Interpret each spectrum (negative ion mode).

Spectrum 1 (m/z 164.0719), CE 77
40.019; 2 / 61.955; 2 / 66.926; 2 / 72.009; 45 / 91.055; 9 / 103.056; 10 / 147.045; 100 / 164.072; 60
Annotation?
C9H11NO2, seen as [M-H]-; assigned to Phenylalanine, NC(Cc1ccccc1)C(=O)O. Likely class: Carboxylic acids and derivatives. Retention time: 4.8 min.
Structure candidates for C9H11NO2 [M-H]-, most likely first: Phenylalanine, NC(Cc1ccccc1)C(=O)O: 0.97 | none of these: 0.03
Fragment ions: 72.009 C2H2NO2- (loss of C7H8) | 91.055 C7H7- (loss of C2H3NO2) | 103.056 C8H7- (loss of CH3NO2) | 147.045 C9H7O2- (loss of NH3) | 164.072 C9H10NO2- (precursor)

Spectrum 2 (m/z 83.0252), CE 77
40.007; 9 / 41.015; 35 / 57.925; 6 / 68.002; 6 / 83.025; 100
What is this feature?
Likely formula C3H4N2O ([M-H]-, ion C3H3N2O-). Retention time: 4.8 min.
Structure candidates for C3H4N2O [M-H]-, most likely first: N-cyanoacetamide, CC(=O)NC#N: 0.43 | none of these: 0.57
Fragment ions: 68.002 C2N2O-• | 83.025 C3H3N2O- (precursor)

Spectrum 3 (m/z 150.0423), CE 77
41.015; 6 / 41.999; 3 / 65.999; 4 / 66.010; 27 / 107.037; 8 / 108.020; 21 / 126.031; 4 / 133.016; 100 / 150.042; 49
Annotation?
guanine, C5H5N5O, [M-H]-, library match (level 2). SMILES Nc1nc(=O)c2[nH]cnc2[nH]1. (Organoheterocyclic compounds > Imidazopyrimidines). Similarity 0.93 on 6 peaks. Retention time: 4.8 min.
Fragment ions: 107.037 C4H3N4- (loss of HNCO) | 108.020 C4H2N3O- (loss of CH2N2) | 150.042 C5H4N5O- (precursor)

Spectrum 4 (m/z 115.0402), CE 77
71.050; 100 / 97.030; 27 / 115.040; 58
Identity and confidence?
Likely formula C5H8O3 ([M-H]-, ion C5H7O3-). Retention time: 4.8 min.
Structure candidates for C5H8O3 [M-H]-, most likely first: Levulinic acid, CC(=O)CCC(=O)O: 0.13 | 5-oxopentanoate, O=CCCCC(=O)O: 0.12 | 3-Oxopentanoic acid, CCC(=O)CC(=O)O: 0.04 | none of these: 0.71
Fragment ions: 71.050 C4H7O- (loss of CO2) | 97.030 C5H5O2- (loss of H2O) | 115.040 C5H7O3- (precursor)

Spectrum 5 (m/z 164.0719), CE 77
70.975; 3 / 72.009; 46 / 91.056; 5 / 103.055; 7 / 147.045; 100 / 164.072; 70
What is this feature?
C9H11NO2, seen as [M-H]-; assigned to Phenylalanine, NC(Cc1ccccc1)C(=O)O. Likely class: Carboxylic acids and derivatives. Retention time: 4.8 min.
Structure candidates for C9H11NO2 [M-H]-, most likely first: Phenylalanine, NC(Cc1ccccc1)C(=O)O: 0.97 | none of these: 0.03
Fragment ions: 72.009 C2H2NO2- (loss of C7H8) | 91.056 C7H7- (loss of C2H3NO2) | 103.055 C8H7- (loss of CH3NO2) | 147.045 C9H7O2- (loss of NH3) | 164.072 C9H10NO2- (precursor)

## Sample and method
Organism: Escherichia coli
MS platform: Thermo Orbitrap Exploris 240
This injection: dose: 4x MIC; time: 0 h; material: bacterial cell pellet; strain: clinical isolate
Data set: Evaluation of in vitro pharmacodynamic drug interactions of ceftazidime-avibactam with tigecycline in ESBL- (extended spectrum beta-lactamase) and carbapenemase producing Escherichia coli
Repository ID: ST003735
